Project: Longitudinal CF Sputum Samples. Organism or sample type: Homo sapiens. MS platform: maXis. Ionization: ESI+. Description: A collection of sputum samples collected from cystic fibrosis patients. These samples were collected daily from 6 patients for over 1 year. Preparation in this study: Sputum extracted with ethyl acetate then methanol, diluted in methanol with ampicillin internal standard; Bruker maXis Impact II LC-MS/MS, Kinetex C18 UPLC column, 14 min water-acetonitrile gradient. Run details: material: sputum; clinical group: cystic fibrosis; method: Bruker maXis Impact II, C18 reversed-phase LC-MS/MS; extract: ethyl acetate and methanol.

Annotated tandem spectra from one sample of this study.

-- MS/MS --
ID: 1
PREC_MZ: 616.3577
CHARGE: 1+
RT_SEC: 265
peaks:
86.092:349|102.051:98|132.098:74|197.128:117 (C10H17N2O2+)|199.181:42 (C11H23N2O+)|
215.139:999 (C10H19N2O3+)|216.141:128|225.122:73 (C11H17N2O3+)|229.152:45|243.134:920 (C11H19N2O4+)|
244.137:129|261.143:53 (C11H21N2O5+)|338.211:41 (C22H28NO2+)|356.218:81 (C17H30N3O5+)
ID: Likely formula C28H49N5O10 ([M+H]+, ion C28H50N5O10+). Estimated probability 0.98.

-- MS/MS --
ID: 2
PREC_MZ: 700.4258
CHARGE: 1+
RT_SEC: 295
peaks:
86.092:286|101.067:129|118.083:141|131.116:100|201.122:576|
214.154:262 (C10H20N3O2+)|229.118:999|230.123:112|242.151:598|341.220:151|
342.204:580|359.233:306 (C21H31N2O3+)|470.262:270 (C21H36N5O7+)|471.259:102
ID: Composition C32H58N7O10+; not identified further. Estimated probability 0.91.

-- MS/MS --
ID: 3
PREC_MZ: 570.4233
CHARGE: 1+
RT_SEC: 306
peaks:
72.075:65|86.092:534|185.164:322 (C10H21N2O+)|186.165:104|199.180:793 (C11H23N2O+)|
200.181:145|213.159:240 (C11H21N2O2+)|227.177:999 (C12H23N2O2+)|228.178:73|231.170:160 (C11H23N2O3+)|
340.260:319 (C18H34N3O3+)|341.264:110|411.338:47 (C27H43N2O+)|439.324:66 (C23H43N4O4+)
ID: Likely formula C29H55N5O6 ([M+H]+, ion C29H56N5O6+). Estimated probability 0.99.

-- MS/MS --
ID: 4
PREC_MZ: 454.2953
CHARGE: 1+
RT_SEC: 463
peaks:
81.065:61|109.093:41|123.038:109|137.055:42|155.004:53|
193.083:46|239.238:52 (C16H31O+)|267.124:51|282.280:153 (C18H36NO+)|283.288:54|
295.152:52|313.276:999|314.276:166|315.283:39
ID: Fragments are those of a lysophosphatidylethanolamine. Mass fits LPE 16:0, C21H44NO7P, as [M+H]+. Branching and the place of the chain on the backbone are not determined.

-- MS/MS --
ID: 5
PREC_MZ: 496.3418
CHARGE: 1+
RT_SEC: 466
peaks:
86.092:87|104.103:331|105.107:22|124.997:94|166.062:24 (C5H13NO3P+)|
184.072:999 (C5H15NO4P+)|185.076:62|258.111:28|313.275:61 (C19H37O3+)|478.331:26 (C24H49NO6P+ (loss of H2O))|
496.342:104 (precursor)
ID: C24H50NO7P, seen as [M+H]+: LPC 16:0. (lysophosphatidylcholine)

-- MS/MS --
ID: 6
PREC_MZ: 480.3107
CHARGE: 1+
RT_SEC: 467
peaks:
81.065:46|83.081:76|93.065:56|95.080:63|97.097:94|
109.099:50|121.098:101|123.114:55|135.116:82 (C10H15+)|149.131:65|
247.244:43|308.295:106 (C20H38NO+)|339.291:999 (C21H39O3+)|340.293:185
ID: Fragments are those of a lysophosphatidylethanolamine. Mass fits LPE 18:1, C23H46NO7P, as [M+H]+. The chain is known only by its carbons and double bonds.

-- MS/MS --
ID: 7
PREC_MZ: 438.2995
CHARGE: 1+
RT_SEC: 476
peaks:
84.077:47|98.981:33|155.008:42|266.284:999 (C18H36N+)|267.288:179|
268.294:23|284.295:188 (C18H38NO+)|285.298:30|364.260:49 (C18H39NO4P+ (loss of C3H6O2))|420.289:36|
438.300:60 (precursor)
ID: Likely formula C21H44NO6P ([M+H]+, ion C21H45NO6P+). Estimated probability 0.98.

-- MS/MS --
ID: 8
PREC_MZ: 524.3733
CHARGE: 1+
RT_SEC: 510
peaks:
86.092:87|104.103:334|124.997:86|166.060:22|184.072:999 (C5H15NO4P+)|
185.075:55|258.111:30|341.307:141|342.310:41|506.362:44 (C26H53NO6P+ (loss of H2O))|
524.375:141 (precursor)
ID: Lipid LPC 18:0 (C26H54NO7P, [M+H]+), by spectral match. Class: lysophosphatidylcholine.

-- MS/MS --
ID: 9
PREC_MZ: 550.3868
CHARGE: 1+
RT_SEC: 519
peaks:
86.091:80|97.064:45 (C6H9O+)|104.103:499|123.041:105|123.078:44|
184.072:999 (C5H15NO4P+)|185.073:52|205.082:42|258.110:56 (C8H21NO6P+)|279.119:44|
293.139:83|293.176:54 (C17H25O4+)|367.317:49 (C23H43O3+)|550.388:95 (precursor)
ID: [M+H]+ of LPC 20:1, C28H56NO7P. Estimated probability 0.95.

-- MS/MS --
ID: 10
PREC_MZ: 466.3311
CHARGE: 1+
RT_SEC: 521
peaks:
84.075:33|98.981:23|155.008:57|294.316:999 (C20H40N+)|295.320:210|
312.327:181 (C20H42NO+)|313.328:40|392.293:62 (C20H43NO4P+ (loss of C3H6O2))|448.317:23|466.329:58 (precursor)
ID: Likely formula C23H48NO6P ([M+H]+, ion C23H49NO6P+). Likely class: Glycerophospholipids. Estimated probability 0.98.
Structure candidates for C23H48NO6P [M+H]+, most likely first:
- CCCCCCCCC=CCCCCCCCCNCCOP(=O)(O)OCC(O)CO (in silico) (0.09)
- something else (0.91)

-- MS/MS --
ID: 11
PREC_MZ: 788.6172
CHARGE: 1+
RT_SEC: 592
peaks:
86.092:30|97.096:23|109.097:20|123.039:21|124.997:32|
184.072:999 (C5H15NO4P+)|185.074:66|265.254:21|267.267:22|341.306:32|
352.285:32|603.538:47|605.552:234|606.553:103
ID: phosphatidylcholine; PC 36:1; C44H86NO8P; [M+H]+.

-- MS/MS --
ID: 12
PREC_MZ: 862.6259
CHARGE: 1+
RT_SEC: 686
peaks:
184.072:79|252.269:95 (C17H34N+)|253.273:29|256.264:23 (C16H34NO+)|264.269:999 (C18H34N+)|
265.273:197|282.279:152 (C18H36NO+)|283.283:32|490.500:27 (C33H64NO+)|502.502:78|
503.504:24|520.512:233 (C34H66NO2+)|521.517:99|522.521:20
ID: Hex2Cer 18:1;O2/16:0, C46H87NO13, [M+H]+ (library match).

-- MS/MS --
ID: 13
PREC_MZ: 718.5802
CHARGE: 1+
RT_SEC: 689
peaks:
123.038:135|181.083:110|184.072:999 (C5H15NO4P+)|193.084:89|264.270:173 (C18H34N+)|
265.264:82|282.281:251|300.289:246 (C18H38NO2+)|318.307:107|361.281:101|
538.522:470 (C34H68NO3+)|539.525:132|556.539:114|575.503:130 (C37H67O4+)
ID: Level 3: PC O-32:1 | C40H80NO7P | [M+H]+.

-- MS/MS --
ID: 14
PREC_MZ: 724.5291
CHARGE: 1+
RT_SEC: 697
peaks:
95.081:218|109.098:130|119.083:210|123.038:206|184.073:841 (C5H15NO4P+)|
203.178:122 (C15H23+)|255.123:114|266.284:222 (C18H36N+)|279.269:165 (C19H35O+)|337.274:126 (C21H37O3+)|
361.274:999 (C23H37O3+)|362.276:332|364.264:367 (C25H34NO+)|583.515:135
ID: Composition C41H75NO7P+; not identified further. Likely class: Glycerophospholipids. Estimated probability 0.99.

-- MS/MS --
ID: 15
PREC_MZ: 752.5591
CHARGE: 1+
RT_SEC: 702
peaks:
95.080:114|97.061:113|119.083:103|121.099:93|184.073:999 (C5H15NO4P+)|
203.180:155 (C15H23+)|294.317:122 (C20H40N+)|307.302:128|361.276:917|362.279:212|
387.290:268 (C25H39O3+)|388.297:96|390.278:112|392.293:91
ID: Composition C43H79NO7P+; not identified further. Likely class: Glycerophospholipids. Estimated probability 0.99.

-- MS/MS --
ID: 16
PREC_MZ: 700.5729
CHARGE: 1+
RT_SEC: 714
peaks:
184.073:58|252.269:129 (C17H34N+)|253.272:25|256.264:26|264.269:999 (C18H34N+)|
265.272:208|266.280:35|282.280:154 (C18H36NO+)|283.284:44|337.275:49|
339.290:56 (C21H39O3+)|502.500:28|520.509:81 (C34H66NO2+)|521.513:28
ID: Head-group and chain ions give hexosylceramide: HexCer 18:1;O2/16:0, C40H77NO8, [M+H]+.

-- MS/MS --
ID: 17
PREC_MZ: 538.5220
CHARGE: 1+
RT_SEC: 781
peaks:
123.039:200|137.056:66|181.083:58|193.082:73|221.114:67|
223.097:61|235.131:59|237.110:71|251.126:79|252.267:113 (C17H34N+)|
264.270:999 (C18H34N+)|265.274:169|282.280:230 (C18H36NO+)|295.150:57
ID: Level 3: Cer 18:1;O2/16:0 | C34H67NO3 | [M+H]+.

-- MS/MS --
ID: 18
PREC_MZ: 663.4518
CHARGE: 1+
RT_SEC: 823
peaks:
123.036:123|137.057:97|181.083:109|255.119:99|329.157:95|
363.178:85|383.137:114 (C22H24O4P+)|439.205:428 (C26H32O4P+)|440.204:124|495.266:999 (C30H40O4P+)|
496.269:356|551.330:495 (C34H48O4P+)|552.330:164|607.389:341 (C38H56O4P+ (loss of C4H8))
ID: Formula C42H63O4P, ion [M+H]+. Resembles Tris(2,4-di-tert-butylphenyl)phosphate (CC(C)(C)c1ccc(OP(=O)(Oc2ccc(C(C)(C)C)cc2C(C)(C)C)Oc2ccc(C(C)(C)C)cc2C(C)(C)C)c(C(C)(C)C)c1) but not peak for peak; possibly an isomer. Compound class: Organic acids and derivatives / Organic phosphoric acids and derivatives.
